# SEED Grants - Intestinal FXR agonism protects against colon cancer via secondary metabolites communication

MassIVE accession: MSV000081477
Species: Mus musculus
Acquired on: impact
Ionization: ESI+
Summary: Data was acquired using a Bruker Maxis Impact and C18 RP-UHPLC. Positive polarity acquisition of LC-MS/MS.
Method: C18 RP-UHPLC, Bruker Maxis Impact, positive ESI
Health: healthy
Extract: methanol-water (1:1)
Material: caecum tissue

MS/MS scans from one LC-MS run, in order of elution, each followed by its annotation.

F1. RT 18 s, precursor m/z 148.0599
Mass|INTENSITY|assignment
84.045|100|C4H6NO+ loss of CH2O2 + H2O
84.081|44|
85.030|12|
102.055|9|C4H8NO2+ loss of CH2O2
112.075|5|
119.046|4|
120.084|5|
130.056|10|
133.034|7|
ID: C5H9NO4, seen as [M+H]+; assigned to glutamic acid, NC(CCC(=O)O)C(=O)O. (p = 0.96).
Candidates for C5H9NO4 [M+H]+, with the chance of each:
  0.96 glutamic acid, NC(CCC(=O)O)C(=O)O
  0.04 something else

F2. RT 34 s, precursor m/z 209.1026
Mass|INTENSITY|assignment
107.055|3|
109.054|3|
110.034|14|C4H4N3O+ loss of C5H9NO
111.042|3|
116.051|3|
120.040|3|
121.079|3|
137.045|100|C5H5N4O+ loss of C4H8O
138.048|5|
139.045|3|
149.106|60|
150.115|9|
162.056|9|
191.117|7|
ID: C9H13N4O2+; most likely C9H12N4O2 as [M+H]+. No structure assigned. (p = 0.90)

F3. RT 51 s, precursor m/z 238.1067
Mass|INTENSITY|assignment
79.054|6|C6H7+ loss of C6H9NO4
103.054|25|C8H7+ loss of C4H9NO4
105.070|35|C8H9+ loss of C4H7NO4
117.056|23|
119.073|9|
120.081|41|C8H10N+ loss of C4H6O4
121.084|9|
130.065|39|C9H8N+ loss of C3H8O4
132.079|100|C9H10N+ loss of C3H6O4
133.082|15|
150.042|8|
166.084|7|C9H12NO2+ loss of C3H4O2
192.103|24|C11H14NO2+ loss of CH2O2
194.029|8|
ID: C12H16NO4+; most likely C12H15NO4 as [M+H]+. No structure assigned. (p = 0.94).
Candidates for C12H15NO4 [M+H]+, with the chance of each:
  0.13 2-[(2-methoxyacetyl)amino]-3-phenylpropanoic acid, COCC(=O)NC(Cc1ccccc1)C(=O)O
  0.06 N-lactoyl-phenylalanine, CC(O)C(=O)NC(Cc1ccccc1)C(=O)O
  0.81 something else

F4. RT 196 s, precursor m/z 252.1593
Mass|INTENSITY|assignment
122.059|7|C7H8NO+ loss of C7H14O2
136.073|4|
148.075|13|C9H10NO+ loss of C5H12O2
149.055|2|
149.082|27|
150.087|4|
178.122|3|
179.126|6|
192.137|2|
206.153|100|C13H20NO+ loss of CH2O2
207.155|18|
234.151|21|
235.152|5|
252.157|4|C14H22NO3+ (precursor)
ID: C14H22NO3+; most likely C14H21NO3 as [M+H]+. No structure assigned. (p = 0.96)

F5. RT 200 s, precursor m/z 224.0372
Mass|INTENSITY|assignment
120.083|4|
130.071|5|
134.018|5|
150.038|5|
165.023|4|
178.032|100|C9H8NOS+ loss of CH2O2
179.038|85|
180.047|8|C9H10NOS+ loss of CO2
182.998|12|
192.009|19|C9H6NO2S+ loss of CH4O
206.025|8|C10H8NO2S+ loss of H2O
209.012|17|
210.016|5|
224.039|73|C10H10NO3S+ (precursor)
ID: C10H10NO3S+; most likely C10H9NO3S as [M+H]+. No structure assigned. (p = 0.94)

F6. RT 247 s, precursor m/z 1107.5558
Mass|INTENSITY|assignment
141.018|9|C6H5O4+
145.049|9|C6H9O4+
163.060|20|C6H11O5+
403.336|10|
409.341|11|
421.346|76|C30H45O+
422.349|19|
423.358|13|C30H47O+
439.357|100|C30H47O2+
440.360|27|
457.368|20|C30H49O3+
571.397|8|
597.383|9|
615.388|9|
ID: Level 3: C53H86O24 | [M+H]+ | OC1C(OC2C(OC3CCC4(C)C(CCC5(C)C4CC=C4C6CC(C)(C)C(O)C(OC7OCC(O)C(OC8OC(CO)C(O)C(O)C8O)C7O)C6(C)CCC45C)C3(C)CO)OC(C(=O)O)C(O)C2O)OC(CO)C(O)C1O or isomer

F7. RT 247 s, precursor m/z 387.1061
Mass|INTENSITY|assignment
133.103|18|
137.061|17|
173.060|17|C11H9O2+
193.050|18|
205.057|20|
263.071|17|C17H11O3+ loss of C3H8O5
308.068|18|
309.073|17|C18H13O5+ loss of C2H6O3
311.053|22|C17H11O6+ loss of C3H8O2
323.092|41|C19H15O5+ loss of CH2O2 + H2O
326.078|100|
327.084|22|
351.090|18|
369.065|73|
ID: C20H19O8+; most likely C20H18O8 as [M+H]+. No structure assigned. (p = 0.94).
Candidates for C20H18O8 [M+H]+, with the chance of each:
  0.29 DCA-CC, COc1cc(C2Oc3c(OC)cc(C=CC(=O)O)cc3C2C(=O)O)ccc1O
  0.10 COc1cc(C=C(C(=O)O)C(=Cc2ccc(O)c(OC)c2)C(=O)O)ccc1O
  0.08 8,5'-Diferulic acid, COc1cc(C=C(C(=O)O)c2cc(C=CC(=O)O)cc(OC)c2O)ccc1O
  0.07 COc1cc(C=C(C(=O)O)c2c(C=CC(=O)O)ccc(OC)c2O)ccc1O
  0.03 3,4-bis(4-hydroxy-3-methoxyphenyl)hexa-2,4-dienedioic acid, COc1cc(C(=CC(=O)O)C(=CC(=O)O)c2ccc(O)c(OC)c2)ccc1O
  0.43 something else

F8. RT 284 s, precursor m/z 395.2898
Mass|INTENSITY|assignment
143.084|30|C11H11+
147.079|67|C10H11O+
149.094|36|C10H13O+
157.101|50|C12H13+
163.075|39|C10H11O2+
175.073|62|C11H11O2+
175.112|46|C12H15O+
185.094|28|C13H13O+
245.188|94|C17H25O+ loss of C5H14N2O3
273.183|51|
330.242|100|C21H32NO2+ loss of CH7NO2
359.267|79|C22H35N2O2+ loss of 2 H2O
360.256|28|
377.282|56|
ID: Formula C22H38N2O4 ([M+H]+), rings plus double bonds: 5. No structure assigned.

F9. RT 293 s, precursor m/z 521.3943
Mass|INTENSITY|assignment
84.080|23|C5H10N+
130.086|11|C6H12NO2+
147.114|14|
159.117|6|C12H15+
321.258|7|
339.268|9|
377.276|7|C22H37N2O3+ loss of C8H16O2
422.340|12|C29H44NO+ loss of CH9NO4
423.341|7|C26H47O4+ loss of C4H6N2O
485.374|100|C30H49N2O3+ loss of 2 H2O
486.376|22|
503.386|42|
504.392|10|
521.394|30|C30H53N2O5+ (precursor)
ID: C30H53N2O5+; most likely C30H52N2O5 as [M+H]+. No structure assigned. (p = 0.92).
Candidates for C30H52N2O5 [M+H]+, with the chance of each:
  0.14 CC(CCC(=O)NC(CCCCN)C(=O)O)C1CCC2C3C(O)CC4CCCCC4(C)C3CC(O)C12C (in silico)
  0.07 Lys-DCA, CC(CCC(=O)NC(CCCCN)C(=O)O)C1CCC2C3CCC4CC(O)CCC4(C)C3CC(O)C12C
  0.05 CC(CCC(=O)NCCCCC(N)C(=O)O)C1CCC2C3C(O)CC4CC(O)CCC4(C)C3CCC12C (in silico)
  0.74 something else

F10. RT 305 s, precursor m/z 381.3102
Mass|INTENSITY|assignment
151.074|30|C9H11O2+
163.075|43|C10H11O2+
175.111|19|C12H15O+
177.088|12|
178.086|17|C10H12NO2+
178.124|12|
206.057|12|
229.195|13|
275.201|17|
292.225|17|C18H30NO2+ loss of C4H11NO
346.271|100|C22H36NO2+ loss of H2O + NH3
347.275|12|
363.296|73|C22H39N2O2+ loss of H2O
364.304|14|
ID: Tentative composition C22H41N2O3+. (p = 0.55)

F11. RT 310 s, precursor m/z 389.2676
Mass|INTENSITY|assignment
105.072|33|
107.085|26|C8H11+
145.101|64|C11H13+
147.118|24|
149.130|32|C11H17+
159.116|22|C12H15+
171.117|27|C13H15+
185.130|22|C14H17+
199.146|25|C15H19+ loss of C9H18O4
213.161|41|C16H21+ loss of C8H16O4
309.257|100|C23H33+ loss of CH4O4
355.263|46|
371.257|24|C24H35O3+ loss of H2O
389.264|56|C24H37O4+ (precursor)
ID: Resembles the [M+H]+ spectrum of 12-Ketolithocholic acid (CC(CCC(=O)O)C1CCC2C3CCC4CC(O)CCC4(C)C3CC(=O)C12C, m/z 391.2843); the precursor differs by -H2. Likely C24H36O4, observed as [M+H]+. Suggests two fewer hydrogens (one more ring or double bond). The link is tentative.

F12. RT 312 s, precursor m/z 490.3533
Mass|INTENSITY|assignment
147.115|72|C11H15+
149.095|85|C10H13O+
173.132|75|C13H17+
185.132|100|C14H17+
187.147|94|C14H19+
191.142|91|C13H19O+
199.149|74|
217.159|88|C15H21O+
231.138|66|C15H19O2+
233.153|80|C15H21O2+
409.311|71|C28H41O2+ loss of CH7NO3
427.319|88|C28H43O3+ loss of CH5NO2
455.318|75|
473.326|90|C29H45O5+ loss of NH3
ID: C29H48NO5+; most likely C29H44O5 as [M+NH4]+. No structure assigned. (p = 0.93)

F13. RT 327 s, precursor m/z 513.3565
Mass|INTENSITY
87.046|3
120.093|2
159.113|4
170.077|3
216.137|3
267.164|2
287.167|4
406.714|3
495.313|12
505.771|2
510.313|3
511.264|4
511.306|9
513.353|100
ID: Unassigned.

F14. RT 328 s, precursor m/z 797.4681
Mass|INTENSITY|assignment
141.019|26|C6H5O4+
159.027|8|C6H7O5+
177.164|8|C13H21+
203.178|15|C15H23+
217.193|11|C16H25+
219.175|8|C15H23O+
233.189|8|C16H25O+
247.206|8|C17H27O+
409.162|100|C24H25O6+
410.164|22|
423.359|53|C30H47O+
424.364|16|
441.372|31|C30H49O2+
442.374|10|
ID: C42H69O14+; most likely C42H68O14 as [M+H]+. No structure assigned. (p = 0.90).
Candidates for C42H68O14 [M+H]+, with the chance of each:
  0.50 Soyasaponin III, CC1(C)CC(O)C2(C)CCC3(C)C(=CCC4C5(C)CCC(OC6OC(C(=O)O)C(O)C(O)C6OC6OC(CO)C(O)C(O)C6O)C(C)(CO)C5CCC43C)C2C1
  0.09 CC1(C)CC2C3=CCC4C5(C)CCC(OC6OC(C(=O)O)C(O)C(O)C6OC6OC(CO)C(O)C(O)C6O)C(C)(CO)C5CCC4(C)C3(C)CCC2(C)CC1O
  0.05 CC1(C)CCC2(CO)C(O)CC3(C)C(=CCC4C5(C)CCC(OC6OC(C(=O)O)C(O)C(OC7OC(CO)C(O)C(O)C7O)C6O)C(C)(C)C5CCC43C)C2C1
  0.36 something else

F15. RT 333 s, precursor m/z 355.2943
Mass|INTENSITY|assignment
143.091|5|
148.118|5|
159.120|5|
277.266|11|
291.277|17|C19H35N2+ loss of CH2O2 + H2O
307.273|100|C19H35N2O+ loss of CH4O2
308.278|12|
309.286|6|C19H37N2O+ loss of CH2O2
319.275|25|C20H35N2O+ loss of 2 H2O
320.273|8|
337.208|5|
337.283|84|C20H37N2O2+ loss of H2O
338.281|24|
339.293|5|
ID: C20H39N2O3+; most likely C20H38N2O3 as [M+H]+. No structure assigned. (p = 0.88)

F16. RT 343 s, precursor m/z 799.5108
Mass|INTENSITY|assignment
136.074|5|
175.087|3|
191.178|4|C14H23+
361.036|8|
409.162|6|
411.250|100|
412.256|35|
413.263|10|C24H38NaO4+
414.222|3|
414.271|5|
429.254|4|
437.192|26|
538.269|4|
593.019|3|
ID: The ion is C48H72NaO8+. Class: Steroids and steroid derivatives. (p = 1.00)

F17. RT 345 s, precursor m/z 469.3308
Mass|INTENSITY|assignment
119.085|54|C9H11+
121.101|64|C9H13+
133.099|46|C10H13+
147.115|58|C11H15+
149.131|40|C11H17+
159.115|40|C12H15+
161.131|64|C12H17+
173.132|100|C13H17+
175.147|63|C13H19+
187.147|85|C14H19+
191.179|58|C14H23+
203.179|66|C15H23+
219.137|73|C14H19O2+
233.154|66|C15H21O2+
ID: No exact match. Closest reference: 3-O-acetyl-11-hydroxy-beta-boswellic acid, CC(=O)OC1CCC2(C)C(CCC3(C)C2C(O)C=C2C4C(C)C(C)CCC4(C)CCC23C)C1(C)C(=O)O ([M+H-H2O]+ 497.3625), shifted by -28.0313 (-C2H4). Ion formula C30H45O4+. Treat the relationship as a lead only.

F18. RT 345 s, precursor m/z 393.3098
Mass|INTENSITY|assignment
109.077|3|
110.071|5|
154.074|4|
156.077|4|
167.080|4|C8H11N2O2+
259.217|2|
315.278|3|
329.294|7|C22H37N2+ loss of CH2O2 + H2O
345.290|72|C22H37N2O+ loss of CH4O2
346.294|13|
347.297|2|
357.289|10|C23H37N2O+ loss of 2 H2O
375.299|100|C23H39N2O2+ loss of H2O
376.303|21|
ID: Formula C23H40N2O3 ([M+H]+), rings plus double bonds: 5. No structure assigned.

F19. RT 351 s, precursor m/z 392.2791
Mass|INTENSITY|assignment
137.060|24|C8H9O2+
147.043|38|C9H7O2+
149.059|52|C9H9O2+
161.059|100|C10H9O2+
164.070|45|C9H10NO2+
165.053|32|C9H9O3+
175.073|25|
193.050|31|
329.249|30|
346.274|98|C22H36NO2+ loss of CH2O2
347.278|38|
348.286|37|C22H38NO2+ loss of CO2
375.297|30|
392.276|98|C23H38NO4+ (precursor)
ID: C23H38NO4+; most likely C23H37NO4 as [M+H]+. No structure assigned. Class: Carboxylic acids and derivatives. (p = 0.75).
Candidates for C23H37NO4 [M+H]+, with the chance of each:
  0.16 CCCCCCCCCC=CCCCNC(Cc1ccc(O)c(O)c1)C(=O)O (in silico)
  0.84 something else

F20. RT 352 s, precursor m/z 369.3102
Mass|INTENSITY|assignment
291.280|8|C19H35N2+ loss of C2H6O3
305.295|12|C20H37N2+ loss of CH2O2 + H2O
321.289|80|C20H37N2O+ loss of CH4O2
322.294|13|
333.289|16|C21H37N2O+ loss of 2 H2O
334.295|4|
351.300|100|C21H39N2O2+ loss of H2O
352.304|18|
353.309|2|
369.309|2|C21H41N2O3+ (precursor)
ID: C21H41N2O3+; most likely C21H40N2O3 as [M+H]+. No structure assigned. (p = 0.82)

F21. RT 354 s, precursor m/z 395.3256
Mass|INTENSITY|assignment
93.069|5|C7H9+
95.087|5|
96.045|82|
97.048|7|
97.077|4|
107.085|5|
115.085|100|C5H11N2O+
116.071|50|C5H10NO2+
133.098|10|C5H13N2O2+
332.296|8|
359.303|12|C23H39N2O+ loss of 2 H2O
377.315|10|C23H41N2O2+ loss of H2O
378.299|49|C23H40NO3+ loss of NH3
379.305|11|
ID: Level 3: related to the [M+H]+ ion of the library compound, CCCCCCCCCCCCCCCCCC(=O)NC(CCCN)C(=O)O, with -H4 (-4.0313 Da). That gives C23H42N2O3 ([M+H]+). Treat the relationship as a lead only.

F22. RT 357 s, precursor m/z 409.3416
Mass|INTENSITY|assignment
84.081|54|C5H10N+
95.086|7|C7H11+
109.101|7|C8H13+
129.102|44|C6H13N2O+
130.085|100|C6H12NO2+
131.088|7|
135.116|7|C10H15+
147.112|45|C6H15N2O2+
161.131|6|C12H17+
215.179|8|C16H23+ loss of C8H22N2O3
247.169|7|
357.278|44|
358.282|11|
409.341|43|C24H45N2O3+ (precursor)
ID: C24H44N2O3, [M+H]+: FA 18:2 amide of lysine or an isomer (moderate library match).

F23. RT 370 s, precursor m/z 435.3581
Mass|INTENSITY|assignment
84.081|60|C5H10N+
93.070|17|C7H9+
107.084|18|C8H11+
129.101|83|C6H13N2O+
130.086|100|C6H12NO2+
133.100|18|C10H13+
135.115|19|C10H15+
143.084|21|C11H11+
147.113|73|C6H15N2O2+
159.120|21|
225.163|18|C17H21+
419.331|28|
433.345|17|
435.356|69|C26H47N2O3+ (precursor)
ID: C26H47N2O3+; most likely C26H46N2O3 as [M+H]+. No structure assigned. (p = 0.73)

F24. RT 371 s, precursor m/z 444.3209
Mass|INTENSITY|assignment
109.099|8|
110.071|84|C5H8N3+
121.101|13|C9H13+
123.080|8|C8H11O+
135.117|8|C10H15+
147.123|11|
149.096|11|C10H13O+
156.077|100|C6H10N3O2+
157.080|12|
161.134|13|
175.148|13|C13H19+
183.117|9|C14H15+
288.124|7|
444.320|16|C26H42N3O3+ (precursor)
ID: C26H42N3O3+; most likely C26H41N3O3 as [M+H]+. No structure assigned. Class: Carboxylic acids and derivatives. (p = 0.91).
Candidates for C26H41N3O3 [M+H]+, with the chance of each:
  0.21 His-C20:3, CCCCCC=CCC=CCC=CCCCCCCC(=O)NC(Cc1ncc[nH]1)C(=O)O
  0.79 something else

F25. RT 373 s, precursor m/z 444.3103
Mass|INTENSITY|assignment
137.059|11|C8H9O2+
147.044|10|C9H7O2+
149.060|15|C9H9O2+
161.059|28|C10H9O2+
164.070|32|C9H10NO2+
165.055|12|C9H9O3+
173.059|37|C11H9O2+
175.075|16|C11H11O2+
187.074|10|C12H11O2+
193.049|23|C10H9O4+
398.305|100|C26H40NO2+ loss of CH2O2
399.309|30|
400.316|9|C26H42NO2+ loss of CO2
444.310|85|C27H42NO4+ (precursor)
ID: The ion is C27H42NO4+. (p = 0.97)

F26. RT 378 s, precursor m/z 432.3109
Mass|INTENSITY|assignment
123.045|20|C7H7O2+
146.061|17|
147.045|24|C9H7O2+
149.059|32|C9H9O2+
161.057|23|
164.070|88|C9H10NO2+
173.058|41|C11H9O2+
175.075|23|C11H11O2+
187.075|14|C12H11O2+
189.091|23|C12H13O2+
193.048|27|C10H9O4+
386.305|100|C25H40NO2+ loss of CH2O2
387.305|44|
432.310|91|
ID: The ion is C26H42NO4+. (p = 0.97)

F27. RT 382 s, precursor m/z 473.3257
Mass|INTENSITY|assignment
107.086|31|C8H11+
111.080|23|C7H11O+
121.100|30|C9H13+
135.115|26|C10H15+
161.133|31|C12H17+
173.130|35|C13H17+
175.148|100|C13H19+
177.164|62|C13H21+
185.132|36|C14H17+
187.147|55|C14H19+
189.164|62|C14H21+
193.160|35|
203.144|22|C14H19O+
409.307|38|C28H41O2+ loss of CH2O2 + H2O
ID: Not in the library, but it fragments like a known compound (C=C(C)C1CCC2(C(=O)O)CCC3(C)C(CCC4C5(C)CCC(=O)C(C)(C)C5C(O)CC43C)C12) offset by +1.9793 = +O -CH2. Likely C29H44O5, observed as [M+H]+. The formula is firmer than the structure.

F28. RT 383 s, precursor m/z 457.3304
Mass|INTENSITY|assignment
121.100|40|C9H13+
133.100|44|C10H13+
145.100|41|C11H13+
147.116|42|C11H15+
149.096|100|C10H13O+
159.117|52|C12H15+
161.133|47|C12H17+
173.131|54|C13H17+
175.147|64|C13H19+
185.131|49|C14H17+
187.148|73|C14H19+
189.163|70|C14H21+
199.148|48|C15H19+
231.137|45|
ID: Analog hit: Maslinic acid | CC1(C)CCC2(C(=O)O)CCC3(C)C(=CCC4C5(C)CC(O)C(O)C(C)(C)C5CCC43C)C2C1 | [M+H-H2O]+ | delta +1.9793 | +O -CH2. That gives C29H45O4+. The scaffold is a hypothesis.

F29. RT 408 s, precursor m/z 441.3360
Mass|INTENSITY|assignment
135.117|41|C10H15+
145.098|48|
147.116|49|C11H15+
149.132|47|C11H17+
159.116|50|C12H15+
161.131|63|C12H17+
163.146|41|
173.131|64|C13H17+
175.147|63|C13H19+
177.163|85|C13H21+
187.147|58|C14H19+
201.162|100|C15H21+
233.152|55|C15H21O2+
247.169|46|
ID: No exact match. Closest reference: Betulonic acid, C=C(C)C1CCC2(C(=O)O)CCC3(C)C(CCC4C5(C)CCC(=O)C(C)(C)C5CCC43C)C12 ([M+H]+ 455.3520), shifted by -14.0157 (-CH2). Likely C29H44O3, observed as [M+H]+. The link is tentative.

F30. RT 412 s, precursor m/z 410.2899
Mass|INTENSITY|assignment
84.045|37|C4H6NO+
95.085|10|C7H11+
102.054|31|C4H8NO2+
105.069|9|C8H9+
121.104|9|
123.044|15|C7H7O2+
130.049|100|C5H8NO3+
133.097|9|
147.118|20|
148.060|79|C5H10NO4+
177.020|8|
177.164|12|C13H21+
215.180|8|C16H23+ loss of C7H17NO5
283.247|8|
ID: C23H40NO5+; most likely C23H39NO5 as [M+H]+. No structure assigned. (p = 0.96)
